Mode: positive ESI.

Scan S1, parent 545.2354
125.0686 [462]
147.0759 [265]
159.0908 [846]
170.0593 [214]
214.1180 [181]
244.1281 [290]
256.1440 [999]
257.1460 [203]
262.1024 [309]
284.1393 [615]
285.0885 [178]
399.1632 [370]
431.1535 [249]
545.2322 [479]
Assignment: C25H33N6O8+; most likely C25H32N6O8 as [M+H]+. No structure assigned. Retention 1.9 min.
Fragment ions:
- 545.2322 = C25H33N6O8+ precursor
- 431.1535 = C20H23N4O7+ loss of C5H10N2O
- 262.1024 = C9H16N3O6+
- 256.1440 = C15H18N3O+
- 244.1281 = C10H18N3O4+
- 214.1180 = C9H16N3O3+
- 170.0593 = C11H8NO+
- 159.0908 = C10H11N2+
- 147.0759 = C5H11N2O3+
Structure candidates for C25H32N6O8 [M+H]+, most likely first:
- 20% NC(=O)CCC(NC(=O)C(CC(=O)O)NC(=O)C(Cc1c[nH]c2ccccc12)NC(=O)C1CCCN1)C(=O)O (in silico)
- 80% not listed

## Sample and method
Organism: Staphylococcus aureus
MS platform: impact
Sample metadata: time: 1.50 h; strain: D592; medium: CA-MHB; method: positive polarity, MS2
Project: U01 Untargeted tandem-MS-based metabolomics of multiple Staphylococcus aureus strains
Tags: staphylococcus aureus, Tandem-MS, MS/MS, Untargeted
